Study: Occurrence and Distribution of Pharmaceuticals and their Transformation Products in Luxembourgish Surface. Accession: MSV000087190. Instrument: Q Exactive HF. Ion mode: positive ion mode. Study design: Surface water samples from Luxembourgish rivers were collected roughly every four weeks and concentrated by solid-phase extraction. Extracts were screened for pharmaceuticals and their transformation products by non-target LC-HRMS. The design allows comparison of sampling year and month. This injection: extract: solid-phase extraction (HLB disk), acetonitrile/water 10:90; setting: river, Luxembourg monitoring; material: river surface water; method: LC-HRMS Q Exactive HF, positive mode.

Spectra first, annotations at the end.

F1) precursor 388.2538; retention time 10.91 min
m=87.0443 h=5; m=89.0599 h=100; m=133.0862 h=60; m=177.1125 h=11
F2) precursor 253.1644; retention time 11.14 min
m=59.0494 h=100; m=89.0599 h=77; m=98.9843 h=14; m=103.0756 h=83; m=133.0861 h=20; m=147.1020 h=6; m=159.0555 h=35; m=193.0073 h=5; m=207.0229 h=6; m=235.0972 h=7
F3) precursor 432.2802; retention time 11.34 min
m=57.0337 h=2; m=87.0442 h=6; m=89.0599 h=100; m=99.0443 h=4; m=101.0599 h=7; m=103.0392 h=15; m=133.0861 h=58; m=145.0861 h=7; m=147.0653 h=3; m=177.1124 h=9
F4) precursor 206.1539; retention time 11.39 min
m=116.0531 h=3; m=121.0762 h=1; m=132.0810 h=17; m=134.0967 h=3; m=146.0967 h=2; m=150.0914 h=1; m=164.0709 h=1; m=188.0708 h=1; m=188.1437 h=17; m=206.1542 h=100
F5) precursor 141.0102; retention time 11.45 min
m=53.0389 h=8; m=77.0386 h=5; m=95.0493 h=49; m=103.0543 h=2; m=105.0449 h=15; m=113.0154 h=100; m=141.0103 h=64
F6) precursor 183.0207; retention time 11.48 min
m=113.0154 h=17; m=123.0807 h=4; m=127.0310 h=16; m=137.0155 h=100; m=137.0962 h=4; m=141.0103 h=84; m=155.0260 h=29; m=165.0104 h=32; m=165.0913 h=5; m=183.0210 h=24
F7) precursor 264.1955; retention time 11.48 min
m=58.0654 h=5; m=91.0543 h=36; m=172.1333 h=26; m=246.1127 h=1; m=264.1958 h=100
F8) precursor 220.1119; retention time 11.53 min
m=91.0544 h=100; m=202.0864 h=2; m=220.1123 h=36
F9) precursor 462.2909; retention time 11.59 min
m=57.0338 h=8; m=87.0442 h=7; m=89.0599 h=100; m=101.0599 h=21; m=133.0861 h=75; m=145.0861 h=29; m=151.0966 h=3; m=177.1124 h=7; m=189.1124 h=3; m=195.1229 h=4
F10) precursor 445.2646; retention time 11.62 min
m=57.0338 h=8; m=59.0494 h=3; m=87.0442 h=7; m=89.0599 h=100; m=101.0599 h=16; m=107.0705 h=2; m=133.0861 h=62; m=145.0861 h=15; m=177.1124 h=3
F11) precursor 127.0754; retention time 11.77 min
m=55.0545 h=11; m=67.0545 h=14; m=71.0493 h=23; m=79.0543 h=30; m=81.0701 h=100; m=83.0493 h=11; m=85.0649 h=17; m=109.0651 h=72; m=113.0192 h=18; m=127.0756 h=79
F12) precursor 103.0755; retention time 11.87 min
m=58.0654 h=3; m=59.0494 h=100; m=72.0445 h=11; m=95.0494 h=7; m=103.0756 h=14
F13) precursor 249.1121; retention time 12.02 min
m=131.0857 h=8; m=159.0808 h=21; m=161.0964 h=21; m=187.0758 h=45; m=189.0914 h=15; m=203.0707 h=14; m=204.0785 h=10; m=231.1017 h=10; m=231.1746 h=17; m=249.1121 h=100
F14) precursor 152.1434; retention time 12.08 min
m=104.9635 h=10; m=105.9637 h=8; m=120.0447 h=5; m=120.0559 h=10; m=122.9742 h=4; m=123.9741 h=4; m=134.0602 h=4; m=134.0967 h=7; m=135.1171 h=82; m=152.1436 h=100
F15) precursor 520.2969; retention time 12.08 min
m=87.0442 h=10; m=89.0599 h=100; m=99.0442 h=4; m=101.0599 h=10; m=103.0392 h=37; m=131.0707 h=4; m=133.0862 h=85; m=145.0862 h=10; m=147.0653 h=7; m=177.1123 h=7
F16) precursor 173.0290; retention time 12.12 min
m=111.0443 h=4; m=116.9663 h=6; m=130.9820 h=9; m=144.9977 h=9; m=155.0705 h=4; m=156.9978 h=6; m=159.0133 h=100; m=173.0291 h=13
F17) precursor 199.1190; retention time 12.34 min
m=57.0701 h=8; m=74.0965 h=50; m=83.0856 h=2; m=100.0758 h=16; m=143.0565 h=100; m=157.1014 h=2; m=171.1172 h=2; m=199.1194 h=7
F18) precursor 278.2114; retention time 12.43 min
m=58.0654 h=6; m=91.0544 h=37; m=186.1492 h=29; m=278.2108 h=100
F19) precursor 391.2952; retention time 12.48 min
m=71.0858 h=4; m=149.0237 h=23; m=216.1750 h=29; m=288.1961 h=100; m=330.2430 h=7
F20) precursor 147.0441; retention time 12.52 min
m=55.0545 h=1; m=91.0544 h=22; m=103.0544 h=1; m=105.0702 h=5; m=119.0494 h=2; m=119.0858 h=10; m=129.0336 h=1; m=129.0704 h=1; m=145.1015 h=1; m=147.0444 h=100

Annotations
F1 (388.2538): [M+NH4]+ of C16H34O9: Octaethylene glycol, OCCOCCOCCOCCOCCOCCOCCOCCO, or an isomer much like it. Class: Organooxygen compounds.
Peak formulas, by exact mass: 177.1125 = C8H17O4+; 133.0862 = C6H13O3+; 89.0599 = C4H9O2+; 87.0443 = C4H7O2+
Chance of each structure for C16H34O9 [M+NH4]+: 46% Octaethylene glycol, OCCOCCOCCOCCOCCOCCOCCOCCO; 54% none of these
F2 (253.1644): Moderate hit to 2,5,8,11,14-Pentaoxahexadecan-16-ol, COCCOCCOCCOCCOCCO; C11H24O6 as [M+H]+. The formula is firmer than the structure. (Organic oxygen compounds > Organooxygen compounds).
Peak formulas, by exact mass: 147.1020 = C7H15O3+; 133.0861 = C6H13O3+; 103.0756 = C5H11O2+; 89.0599 = C4H9O2+; 59.0494 = C3H7O+
F3 (432.2802): [M+NH4]+ of C18H38O10: Nonaethylene glycol, OCCOCCOCCOCCOCCOCCOCCOCCOCCO, or an isomer much like it. Class: Organooxygen compounds.
Peak formulas, by exact mass: 177.1124 = C8H17O4+; 145.0861 = C7H13O3+; 133.0861 = C6H13O3+; 103.0392 = C4H7O3+; 101.0599 = C5H9O2+; 89.0599 = C4H9O2+; 87.0442 = C4H7O2+
Chance of each structure for C18H38O10 [M+NH4]+: 42% Nonaethylene glycol, OCCOCCOCCOCCOCCOCCOCCOCCOCCO; 58% none of these
F4 (206.1539): Likely formula C13H19NO ([M+H]+, ion C13H20NO+). Confidence 0.89.
Peak formulas, by exact mass: 206.1542 = C13H20NO+ (precursor); 188.1437 = C13H18N+ (H2O lost); 150.0914 = C9H12NO+ (C4H8 lost); 146.0967 = C10H12N+ (C3H8O lost); 134.0967 = C9H12N+ (C4H8O lost); 132.0810 = C9H10N+ (C4H10O lost)
F5 (141.0102): Likely formula C7H5ClO ([M+H]+, ion C7H6ClO+). Class: Benzene and substituted derivatives. Confidence 0.98.
Peak formulas, by exact mass: 141.0103 = C7H6ClO+ (precursor); 113.0154 = C6H6Cl+ (CO lost); 77.0386 = C6H5+ (CHClO lost); 53.0389 = C4H5+ (C3HClO lost)
Chance of each structure for C7H5ClO [M+H]+: 24% 4-Chlorobenzaldehyde, O=Cc1ccc(Cl)cc1; 13% 2-Chlorobenzaldehyde, O=Cc1ccccc1Cl; 10% 3-chlorobenzaldehyde, O=Cc1cccc(Cl)c1; 53% none of these
F6 (183.0207): Level 3: related to the [M+H-H2O]+ ion of Tropic acid, O=C(O)C(CO)c1ccccc1, with +Cl -H (+33.9610 Da). Ion formula C9H8ClO2+. Suggests a chlorinated form. Treat the relationship as a lead only.
Peak formulas, by exact mass: 183.0210 = C9H8ClO2+ (precursor); 165.0104 = C9H6ClO+ (H2O lost); 155.0260 = C8H8ClO+ (CO lost); 141.0103 = C7H6ClO+ (C2H2O lost); 137.0155 = C8H6Cl+ (CH2O2 lost); 127.0310 = C7H8Cl+ (C2O2 lost); 113.0154 = C6H6Cl+ (C3H2O2 lost)
F7 (264.1955): Likely formula C16H26NO2 ([M]+, ion C16H26NO2+).
Peak formulas, by exact mass: 264.1958 = C16H26NO2+ (precursor); 172.1333 = C9H18NO2+ (C7H8 lost); 91.0543 = C7H7+; 58.0654 = C3H8N+
Chance of each structure: 21% COC(=O)CCCCC[N+](C)(C)Cc1ccccc1 as [M]+ (in silico); 9% methyl 6-[benzyl(ethyl)amino]hexanoate, CCN(CCCCCC(=O)OC)Cc1ccccc1 as [M+H]+; 70% none of these
F8 (220.1119): Composition C16H14N+; not identified further.
Peak formulas, by exact mass: 220.1123 = C16H14N+ (precursor); 91.0544 = C7H7+
F9 (462.2909): Likely formula C19H40O11 ([M+NH4]+, ion C19H44NO11+). Class: Glycerolipids.
Peak formulas, by exact mass: 177.1124 = C8H17O4+; 145.0861 = C7H13O3+; 133.0861 = C6H13O3+; 101.0599 = C5H9O2+; 89.0599 = C4H9O2+; 87.0442 = C4H7O2+; 57.0338 = C3H5O+
Chance of each structure for C19H40O11 [M+NH4]+: 6% OCCOCCOCCOCCOCC(O)COCCOCCOCCOCCO (in silico); 5% OCCOCCOCCOCCOCCOCC(O)COCCOCCOCCO (in silico); 89% none of these
F10 (445.2646): Likely formula C19H40O11 ([M+H]+, ion C19H41O11+). Class: Glycerolipids.
Peak formulas, by exact mass: 145.0861 = C7H13O3+; 133.0861 = C6H13O3+; 101.0599 = C5H9O2+; 89.0599 = C4H9O2+; 87.0442 = C4H7O2+; 57.0338 = C3H5O+
F11 (127.0754): Composition C7H11O2+; not identified further. Confidence 1.00.
Peak formulas, by exact mass: 127.0756 = C7H11O2+ (precursor); 109.0651 = C7H9O+ (H2O lost); 85.0649 = C5H9O+ (C2H2O lost); 83.0493 = C5H7O+ (C2H4O lost); 81.0701 = C6H9+ (CH2O2 lost); 79.0543 = C6H7+ (CH4O2 lost); 71.0493 = C4H7O+ (C3H4O lost); 67.0545 = C5H7+ (C2H4O2 lost); 55.0545 = C4H7+ (C3H4O2 lost)
F12 (103.0755): Composition C5H11O2+; not identified further. Possibly formed in the source.
Peak formulas, by exact mass: 103.0756 = C5H11O2+ (precursor); 59.0494 = C3H7O+ (C2H4O lost)
F13 (249.1121): Composition C14H17O4+; not identified further.
Peak formulas, by exact mass: 249.1121 = C14H17O4+ (precursor); 231.1017 = C14H15O3+ (H2O lost); 204.0785 = C12H12O3+•; 203.0707 = C12H11O3+ (C2H6O lost); 189.0914 = C12H13O2+ (C2H4O2 lost); 187.0758 = C12H11O2+ (C2H6O2 lost); 161.0964 = C11H13O+ (C3H4O3 lost); 159.0808 = C11H11O+ (C3H6O3 lost); 131.0857 = C10H11+
F14 (152.1434): Composition C10H18N+; not identified further. Class: Organonitrogen compounds. Confidence 1.00.
Peak formulas, by exact mass: 152.1436 = C10H18N+ (precursor); 135.1171 = C10H15+ (NH3 lost)
F15 (520.2969): Likely formula C21H42O13 ([M+NH4]+, ion C21H46NO13+).
Peak formulas, by exact mass: 177.1123 = C8H17O4+; 147.0653 = C6H11O4+; 145.0862 = C7H13O3+; 133.0862 = C6H13O3+; 131.0707 = C6H11O3+; 103.0392 = C4H7O3+; 101.0599 = C5H9O2+; 99.0442 = C5H7O2+; 89.0599 = C4H9O2+; 87.0442 = C4H7O2+
F16 (173.0290): Unknown.
F17 (199.1190): Likely formula C8H14N4O2 ([M+H]+, ion C8H15N4O2+). Confidence 0.94.
Peak formulas, by exact mass: 199.1194 = C8H15N4O2+ (precursor); 143.0565 = C4H7N4O2+ (C4H8 lost); 100.0758 = C5H10NO+ (C3H5N3O lost); 74.0965 = C4H12N+; 57.0701 = C4H9+
Chance of each structure for C8H14N4O2 [M+H]+: 10% Terbuthylazine-TP CSCD648241 (LM6), Cn1c(=O)nc(NC(C)(C)C)[nH]c1=O; 90% none of these
F18 (278.2114): Likely formula C17H28NO2 ([M]+, ion C17H28NO2+). Class: Benzene and substituted derivatives. Confidence 0.91.
Peak formulas, by exact mass: 278.2108 = C17H28NO2+ (precursor); 186.1492 = C10H20NO2+ (C7H8 lost); 91.0544 = C7H7+; 58.0654 = C3H8N+
Chance of each structure for C17H28NO2 [M]+: 24% C[N+](C)(CCCCCCCC(=O)O)Cc1ccccc1 (in silico); 76% none of these
F19 (391.2952): Formula C23H38N2O3 ([M+H]+), rings plus double bonds: 6. No structure assigned.
Peak formulas, by exact mass: 330.2430 = C21H32NO2+ (C2H7NO lost); 288.1961 = C18H26NO2+; 216.1750 = C15H22N+; 149.0237 = C8H5O3+; 71.0858 = C5H11+
F20 (147.0441): Composition C9H7O2+; not identified further.
Peak formulas, by exact mass: 147.0444 = C9H7O2+ (precursor); 129.0336 = C9H5O+ (H2O lost); 119.0494 = C8H7O+ (CO lost); 103.0544 = C8H7+ (CO2 lost); 91.0544 = C7H7+ (C2O2 lost)
